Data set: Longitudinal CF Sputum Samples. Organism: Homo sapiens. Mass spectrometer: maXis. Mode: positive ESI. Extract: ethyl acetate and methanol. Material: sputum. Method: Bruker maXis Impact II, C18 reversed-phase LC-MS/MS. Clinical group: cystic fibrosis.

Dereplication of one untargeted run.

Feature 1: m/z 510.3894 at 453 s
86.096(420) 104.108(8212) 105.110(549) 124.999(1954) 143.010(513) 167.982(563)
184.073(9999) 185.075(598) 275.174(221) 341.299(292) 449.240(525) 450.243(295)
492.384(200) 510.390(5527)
[M+H]+ of LPC O-18:0, C26H56NO6P; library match, given at the level the spectrum supports. Branching and the place of the chain on the backbone are not determined. (ether lysophosphatidylcholine).
Assigned peaks: 510.390 precursor; 492.384 C26H55NO5P+ loss of H2O; 124.999 C2H6O4P+; 104.108 C5H14NO+; 86.096 C5H12N+

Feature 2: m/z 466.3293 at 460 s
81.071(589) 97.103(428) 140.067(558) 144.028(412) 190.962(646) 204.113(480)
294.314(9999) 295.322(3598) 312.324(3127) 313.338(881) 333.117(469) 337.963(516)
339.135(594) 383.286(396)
Likely formula C23H48NO6P ([M+H]+, ion C23H49NO6P+). Likely class: Glycerophospholipids. Estimated probability 0.93.
Ranked candidates for C23H48NO6P [M+H]+: CCCCCCCCC=CCCCCCCCCNCCOP(=O)(O)OCC(O)CO (in silico): 0.09; none of these: 0.91
Assigned peaks: 312.324 C20H42NO+ loss of C3H7O5P; 294.314 C20H40N+ loss of C3H9O6P; 97.103 C7H13+; 81.071 C6H9+

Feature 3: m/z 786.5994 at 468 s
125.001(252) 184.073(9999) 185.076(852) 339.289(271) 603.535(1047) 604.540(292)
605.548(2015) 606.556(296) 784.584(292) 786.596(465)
Fragments are those of a phosphatidylcholine. Mass fits PC 36:2, C44H84NO8P, as [M+H]+. Only the total of carbons and double bonds is known.

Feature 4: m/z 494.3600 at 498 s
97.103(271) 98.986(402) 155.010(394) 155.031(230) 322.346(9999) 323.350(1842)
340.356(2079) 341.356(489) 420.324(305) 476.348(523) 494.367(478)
[M+H]+ of LPE O-20:1, C25H52NO6P; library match, given at the level the spectrum supports. Double-bond position and branching are not determined. Class: ether lysophosphatidylethanolamine.
Assigned peaks: 494.367 precursor; 476.348 C25H51NO5P+ loss of H2O; 420.324 C22H47NO4P+ loss of C3H6O2; 340.356 C22H46NO+ loss of C3H7O5P; 322.346 C22H44N+ loss of C3H9O6P; 155.010 C3H8O5P+

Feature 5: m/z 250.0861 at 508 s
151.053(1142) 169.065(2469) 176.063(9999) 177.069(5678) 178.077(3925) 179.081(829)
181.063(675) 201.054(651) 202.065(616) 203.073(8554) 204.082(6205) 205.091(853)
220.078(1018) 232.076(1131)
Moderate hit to 2-Cyano-3,3-diphenylacrylic acid, c1cccc(C(=C(C#N)C(=O)O)c2ccccc2)c1; C16H11NO2 as [M+H]+. The formula is firmer than the structure.
Assigned peaks: 232.076 C16H10NO+ loss of H2O; 204.082 C15H10N+ loss of CH2O2; 177.069 C14H9+ loss of C2H3NO2

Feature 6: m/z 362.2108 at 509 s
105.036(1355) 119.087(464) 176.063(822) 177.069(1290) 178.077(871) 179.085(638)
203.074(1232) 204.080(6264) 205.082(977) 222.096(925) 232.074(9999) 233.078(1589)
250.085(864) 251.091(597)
Tentative: Octocrylene (C24H27NO2, [M+H]+), CCCCC(CC)COC(=O)C(C#N)=C(c1ccccc1)c1ccccc1, or a close isomer. Belongs to Benzene and substituted derivatives.
Assigned peaks: 250.085 C16H12NO2+ loss of C8H16; 232.074 C16H10NO+ loss of C8H18O; 204.080 C15H10N+ loss of C9H18O2; 177.069 C14H9+ loss of C10H19NO2; 105.036 C7H5O+

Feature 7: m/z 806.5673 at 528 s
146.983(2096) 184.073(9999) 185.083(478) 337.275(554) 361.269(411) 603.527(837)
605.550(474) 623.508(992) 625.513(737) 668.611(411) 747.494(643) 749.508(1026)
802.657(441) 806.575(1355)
Likely formula C46H80NO8P ([M+H]+, ion C46H81NO8P+). Likely class: Glycerophospholipids. Estimated probability 0.90.
Assigned peaks: 806.575 precursor; 749.508 C43H74O8P+ loss of C3H7N; 747.494 C43H72O8P+ loss of C3H9N; 337.275 C21H37O3+; 185.083 C9H13O4+; 146.983 C4H4O4P+

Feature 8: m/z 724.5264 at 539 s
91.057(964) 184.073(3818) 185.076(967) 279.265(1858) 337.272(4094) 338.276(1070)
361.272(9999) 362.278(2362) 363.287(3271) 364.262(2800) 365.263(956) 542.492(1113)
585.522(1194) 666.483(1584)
The ion is C41H75NO7P+. Likely class: Glycerophospholipids. Estimated probability 0.99.
Assigned peaks: 666.483 C38H69NO6P+ loss of C3H6O; 363.287 C23H39O3+; 361.272 C23H37O3+; 337.272 C21H37O3+
